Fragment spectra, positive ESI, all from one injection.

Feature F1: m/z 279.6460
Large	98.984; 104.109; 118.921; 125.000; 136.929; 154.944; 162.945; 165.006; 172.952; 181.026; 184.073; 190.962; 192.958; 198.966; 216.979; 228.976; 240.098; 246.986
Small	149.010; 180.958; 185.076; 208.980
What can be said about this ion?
Unassigned. Elutes at 374 s.

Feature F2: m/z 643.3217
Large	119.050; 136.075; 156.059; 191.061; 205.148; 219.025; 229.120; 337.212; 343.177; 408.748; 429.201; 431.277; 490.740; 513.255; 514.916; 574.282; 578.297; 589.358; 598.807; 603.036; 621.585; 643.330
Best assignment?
No confident match or formula. Elutes at 224 s.

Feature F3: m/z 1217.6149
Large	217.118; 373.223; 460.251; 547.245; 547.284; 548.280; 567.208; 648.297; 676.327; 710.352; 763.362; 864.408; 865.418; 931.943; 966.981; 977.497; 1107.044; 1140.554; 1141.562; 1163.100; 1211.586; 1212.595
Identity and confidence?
No confident match or formula. Elutes at 298 s.

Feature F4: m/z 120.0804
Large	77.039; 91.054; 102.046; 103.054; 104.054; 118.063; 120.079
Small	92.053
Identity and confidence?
Composition C8H10N+; not identified further. Elutes at 30 s.
Assigned peaks: 120.079: C8H10N+ (precursor); 103.054: C8H7+; 102.046: C8H6+•; 91.054: C7H7+; 77.039: C6H5+

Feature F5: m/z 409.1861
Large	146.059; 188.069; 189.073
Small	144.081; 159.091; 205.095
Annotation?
Composition C22H25N4O4+; not identified further. Elutes at 52 s.
Ranked candidates for C11H12N2O2 [2M+H]+: Tryptophan, NC(Cc1c[nH]c2ccccc12)C(=O)O 30%; none of these 70%
Assigned peaks: 188.069: C11H10NO2+; 159.091: C10H11N2+; 146.059: C9H8NO+; 144.081: C10H10N+

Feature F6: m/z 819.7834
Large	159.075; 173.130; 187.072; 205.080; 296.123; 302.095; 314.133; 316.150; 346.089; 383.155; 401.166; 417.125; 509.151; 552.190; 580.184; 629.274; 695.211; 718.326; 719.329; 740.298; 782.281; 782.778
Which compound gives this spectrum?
Unknown. Elutes at 181 s.

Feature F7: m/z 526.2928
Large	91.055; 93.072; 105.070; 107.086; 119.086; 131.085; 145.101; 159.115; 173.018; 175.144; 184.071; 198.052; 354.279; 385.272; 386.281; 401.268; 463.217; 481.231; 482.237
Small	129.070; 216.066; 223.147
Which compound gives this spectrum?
Composition C27H45NO7P+; not identified further. Elutes at 376 s.
Assigned peaks: 481.231: C25H38O7P+; 401.268: C25H37O4+; 386.281: C21H41NO3P+; 385.272: C25H37O3+; 354.279: C24H36NO+; 223.147: C17H19+; 216.066: C12H10NO3+; 198.052: C5H13NO5P+; 145.101: C11H13+; 131.085: C10H11+; 129.070: C10H9+; 107.086: C8H11+; 105.070: C8H9+

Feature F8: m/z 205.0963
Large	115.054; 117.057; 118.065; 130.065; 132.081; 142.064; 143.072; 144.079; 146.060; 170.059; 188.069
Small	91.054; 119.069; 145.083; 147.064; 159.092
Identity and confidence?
Tryptophan, C11H12N2O2, [M+H]+, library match (level 2). SMILES c1[nH]c2ccccc2c1CC(N)C(=O)O. Elutes at 49 s.
Assigned peaks: 170.059: C11H8NO+; 159.092: C10H11N2+ tryptophan immonium; 146.060: C9H8NO+; 143.072: C10H9N+•; 142.064: C10H8N+; 132.081: C9H10N+ (piece *Cc1c[nH]c2ccccc12); 130.065: C9H8N+ indolylmethyl (quinolinium); 118.065: C8H8N+ (piece *c1c[nH]c2ccccc12); 117.057: C8H7N+•; 115.054: C9H7+; 91.054: C7H7+

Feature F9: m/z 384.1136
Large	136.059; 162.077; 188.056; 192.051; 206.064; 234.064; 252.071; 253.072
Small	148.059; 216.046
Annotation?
Putatively S-N6-succinyladenosine (C14H17N5O8, [M+H]+): O=C(O)CC(Nc1ncnc2c1ncn2C1OC(CO)C(O)C1O)C(=O)O. Elutes at 38 s.
Assigned peaks: 234.064: C11H10N2O4+•; 216.046: C3H10N3O8+; 206.064: C7H12NO6+; 192.051: C7H6N5O2+; 188.056: C8H6N5O+; 162.077: C7H8N5+

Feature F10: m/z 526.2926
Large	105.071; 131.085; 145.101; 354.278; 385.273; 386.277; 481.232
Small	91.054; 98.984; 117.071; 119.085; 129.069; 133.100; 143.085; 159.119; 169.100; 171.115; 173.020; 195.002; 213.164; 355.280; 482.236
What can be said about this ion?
Fragments are those of a lysophosphatidylethanolamine. Mass fits LPE 22:6, C27H44NO7P, as [M+H]+. Double-bond position and branching are not determined. Elutes at 375 s.
Assigned peaks: 481.232: C25H38O7P+; 385.273: C25H37O3+; 354.278: C24H36NO+; 213.164: C16H21+; 173.020: C3H10O6P+; 169.100: C13H13+; 145.101: C11H13+; 143.085: C11H11+; 133.100: C10H13+; 131.085: C10H11+; 129.069: C10H9+; 119.085: C9H11+; 98.984: H4O4P+; 91.054: C7H7+

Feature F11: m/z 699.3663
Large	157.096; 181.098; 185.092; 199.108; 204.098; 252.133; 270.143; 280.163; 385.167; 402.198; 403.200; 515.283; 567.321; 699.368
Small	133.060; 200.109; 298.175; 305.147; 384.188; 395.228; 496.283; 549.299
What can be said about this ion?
Ion C30H51N8O11+, likely [M+H]+ of C30H50N8O11; structure open. Elutes at 153 s.
Assigned peaks: 699.368: C30H51N8O11+ (precursor); 385.167: C11H25N6O9+; 298.175: C14H24N3O4+; 252.133: C12H18N3O3+; 199.108: C9H15N2O3+; 185.092: C8H13N2O3+; 181.098: C9H13N2O2+; 157.096: C7H13N2O2+; 133.060: C4H9N2O3+

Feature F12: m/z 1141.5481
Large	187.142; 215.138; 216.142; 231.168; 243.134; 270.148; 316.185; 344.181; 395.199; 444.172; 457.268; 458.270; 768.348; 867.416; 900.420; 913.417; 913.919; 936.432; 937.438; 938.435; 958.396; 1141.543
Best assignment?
No annotation. Elutes at 252 s.

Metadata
Source: Mus musculus
Mass spectrometer: impact
Method: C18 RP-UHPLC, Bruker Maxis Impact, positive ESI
Extract: methanol-water (1:1)
Health: colorectal cancer
Material: caecum tissue
Dataset: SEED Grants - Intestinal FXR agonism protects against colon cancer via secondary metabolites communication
Tags: SEED Grants, Mouse, GNPS, Metabolomics
Accession: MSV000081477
